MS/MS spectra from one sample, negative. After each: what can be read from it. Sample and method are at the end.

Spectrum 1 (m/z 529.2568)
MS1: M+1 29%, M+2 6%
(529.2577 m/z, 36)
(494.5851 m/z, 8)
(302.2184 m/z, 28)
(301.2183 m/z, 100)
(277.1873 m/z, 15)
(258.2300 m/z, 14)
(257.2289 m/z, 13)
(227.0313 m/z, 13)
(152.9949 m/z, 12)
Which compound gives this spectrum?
Lipid: LPG 20:5 (C26H43O9P, [M-H]-). RT = 6.8 min.
Fragment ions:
  301.2183 C20H29O2-
  529.2577 C26H42O9P- (precursor)

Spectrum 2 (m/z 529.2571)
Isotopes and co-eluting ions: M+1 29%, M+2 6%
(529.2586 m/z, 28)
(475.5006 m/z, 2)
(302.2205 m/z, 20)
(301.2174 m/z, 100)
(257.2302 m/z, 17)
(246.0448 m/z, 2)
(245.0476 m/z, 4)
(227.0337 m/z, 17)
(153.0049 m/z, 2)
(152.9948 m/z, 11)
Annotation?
lysophosphatidylglycerol; LPG 20:5; C26H43O9P; [M-H]-. RT = 6.8 min.
Fragment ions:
  227.0337 C6H12O7P-
  301.2174 C20H29O2-
  529.2586 C26H42O9P- (precursor)

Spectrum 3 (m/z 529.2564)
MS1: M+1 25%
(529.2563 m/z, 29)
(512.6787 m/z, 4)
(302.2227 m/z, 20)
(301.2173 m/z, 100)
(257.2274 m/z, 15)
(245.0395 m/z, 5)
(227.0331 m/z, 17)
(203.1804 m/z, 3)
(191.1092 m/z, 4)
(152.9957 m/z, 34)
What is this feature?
LPG 20:5, C26H43O9P, [M-H]-; lysophosphatidylglycerol by its class-specific fragments. RT = 6.8 min.
Fragment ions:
  152.9957 C3H6O5P-
  227.0331 C6H12O7P-
  257.2274 C19H29-
  301.2173 C20H29O2-
  529.2563 C26H42O9P- (precursor)

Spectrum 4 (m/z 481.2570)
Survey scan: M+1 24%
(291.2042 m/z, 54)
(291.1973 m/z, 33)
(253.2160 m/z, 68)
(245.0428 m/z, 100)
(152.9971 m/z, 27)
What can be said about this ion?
Fragments are those of a lysophosphatidylglycerol. Mass fits LPG 16:1, C22H43O9P, as [M-H]-. RT = 7.0 min.
Fragment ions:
  245.0428 C6H14O8P-

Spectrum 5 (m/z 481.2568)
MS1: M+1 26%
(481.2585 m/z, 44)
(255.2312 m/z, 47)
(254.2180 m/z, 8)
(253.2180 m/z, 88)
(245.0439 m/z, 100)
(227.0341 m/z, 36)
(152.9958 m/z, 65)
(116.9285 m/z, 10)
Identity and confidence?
lysophosphatidylglycerol; LPG 16:1; C22H43O9P; [M-H]-. RT = 7.1 min.
Fragment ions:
  152.9958 C3H6O5P-
  245.0439 C6H14O8P-
  253.2180 C16H29O2-
  481.2585 C22H42O9P- (precursor)

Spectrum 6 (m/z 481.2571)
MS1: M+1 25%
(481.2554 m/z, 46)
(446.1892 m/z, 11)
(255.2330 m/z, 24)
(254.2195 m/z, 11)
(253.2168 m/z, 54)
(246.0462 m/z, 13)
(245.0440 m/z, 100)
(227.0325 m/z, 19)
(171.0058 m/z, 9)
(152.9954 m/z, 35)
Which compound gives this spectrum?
Level 3: LPG 16:1 | C22H43O9P | [M-H]-. RT = 7.1 min.
Fragment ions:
  152.9954 C3H6O5P-
  171.0058 C3H8O6P-
  227.0325 C6H12O7P-
  245.0440 C6H14O8P-
  253.2168 C16H29O2-
  255.2330 C16H31O2-
  481.2554 C22H42O9P- (precursor)

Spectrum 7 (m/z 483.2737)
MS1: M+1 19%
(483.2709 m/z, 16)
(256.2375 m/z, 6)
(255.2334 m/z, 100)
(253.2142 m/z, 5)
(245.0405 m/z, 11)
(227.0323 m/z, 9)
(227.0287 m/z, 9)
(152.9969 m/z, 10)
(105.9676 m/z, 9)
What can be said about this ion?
LPG 16:0, C22H45O9P, [M-H]-; lysophosphatidylglycerol by its class-specific fragments. Branching and the place of the chain on the backbone are not determined. RT = 7.1 min.
Fragment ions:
  152.9969 C3H6O5P-
  227.0323 C6H12O7P-
  255.2334 C16H31O2-
  483.2709 C22H44O9P- (precursor)

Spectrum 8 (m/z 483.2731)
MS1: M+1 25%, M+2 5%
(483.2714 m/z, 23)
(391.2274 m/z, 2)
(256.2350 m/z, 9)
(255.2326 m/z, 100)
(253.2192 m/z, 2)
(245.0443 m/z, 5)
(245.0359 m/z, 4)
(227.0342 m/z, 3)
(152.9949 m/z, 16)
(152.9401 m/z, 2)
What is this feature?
Level 3: LPG 16:0 | C22H45O9P | [M-H]-. RT = 7.2 min.
Fragment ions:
  245.0443 C6H14O8P-
  255.2326 C16H31O2-
  483.2714 C22H44O9P- (precursor)

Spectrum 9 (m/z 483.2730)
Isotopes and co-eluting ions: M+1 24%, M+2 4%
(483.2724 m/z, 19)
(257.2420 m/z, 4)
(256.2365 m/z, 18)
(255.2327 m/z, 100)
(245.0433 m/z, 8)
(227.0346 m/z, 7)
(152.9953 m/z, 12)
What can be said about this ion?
LPG 16:0, C22H45O9P, [M-H]-; lysophosphatidylglycerol by its class-specific fragments. RT = 7.2 min.
Fragment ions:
  152.9953 C3H6O5P-
  245.0433 C6H14O8P-
  255.2327 C16H31O2-
  483.2724 C22H44O9P- (precursor)

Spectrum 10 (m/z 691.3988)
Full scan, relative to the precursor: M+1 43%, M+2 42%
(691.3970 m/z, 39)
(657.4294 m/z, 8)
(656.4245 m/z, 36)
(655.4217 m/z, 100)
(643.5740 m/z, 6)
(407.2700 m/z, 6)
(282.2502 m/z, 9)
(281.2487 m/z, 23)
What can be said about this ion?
C39H60ClO8-; most likely C39H60O8 as [M+Cl]-. No structure assigned. Class: Benzene and substituted derivatives. Another ion of the same compound would help confirm this. Estimated probability 0.90. RT = 9.2 min.
Fragment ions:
  281.2487 C18H33O2-
  655.4217 C39H59O8- loss of HCl
  691.3970 C39H60ClO8- (precursor)

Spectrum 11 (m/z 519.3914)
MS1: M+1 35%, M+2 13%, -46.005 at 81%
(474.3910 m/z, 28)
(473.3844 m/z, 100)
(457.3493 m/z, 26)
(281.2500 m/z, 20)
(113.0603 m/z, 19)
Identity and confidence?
Composition C28H55O8-; not identified further. Estimated probability 0.93. RT = 9.2 min.
Fragment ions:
  113.0603 C6H9O2-
  473.3844 C27H53O6- loss of CH2O2

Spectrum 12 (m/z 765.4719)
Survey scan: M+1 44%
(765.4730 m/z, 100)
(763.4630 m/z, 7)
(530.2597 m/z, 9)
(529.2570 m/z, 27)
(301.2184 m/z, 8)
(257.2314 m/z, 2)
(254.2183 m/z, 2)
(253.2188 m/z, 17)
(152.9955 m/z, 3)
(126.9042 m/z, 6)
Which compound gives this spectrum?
Head-group and chain ions give phosphatidylglycerol (or its isomer BMP): PG 16:1_20:5, C42H71O10P, [M-H]-. RT = 9.5 min.
Fragment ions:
  152.9955 C3H6O5P-
  301.2184 C20H29O2-
  529.2570 C26H42O9P-
  765.4730 C42H70O10P- (precursor)

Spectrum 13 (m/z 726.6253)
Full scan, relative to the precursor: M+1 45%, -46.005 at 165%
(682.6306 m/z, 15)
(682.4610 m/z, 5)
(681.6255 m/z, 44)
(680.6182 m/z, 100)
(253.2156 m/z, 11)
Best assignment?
Composition C43H84NO7-; not identified further. Class: Sphingolipids. Estimated probability 1.00. RT = 10.8 min.
Fragment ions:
  680.6182 C42H82NO5- loss of CH2O2

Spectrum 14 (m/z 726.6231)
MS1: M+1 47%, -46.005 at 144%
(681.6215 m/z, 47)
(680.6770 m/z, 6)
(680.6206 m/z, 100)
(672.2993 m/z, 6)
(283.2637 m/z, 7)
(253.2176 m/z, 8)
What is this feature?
Composition C43H84NO7-; not identified further. Class: Sphingolipids. Estimated probability 1.00. RT = 10.8 min.
Fragment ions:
  253.2176 C16H29O2-
  283.2637 C18H35O2-
  680.6206 C42H82NO5- loss of CH2O2

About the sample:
Organism: Asparagopsis taxiformis
Mass spectrometer: Bruker timsTOF
This injection: material: gametophyte thalli; time: Winter; sampling year: 2021; site: Shikmona; chromatography: Reversed phase; Phenomenex Kinetex C18 (50 x 2.1mm,1.7um); temp: 20
Study: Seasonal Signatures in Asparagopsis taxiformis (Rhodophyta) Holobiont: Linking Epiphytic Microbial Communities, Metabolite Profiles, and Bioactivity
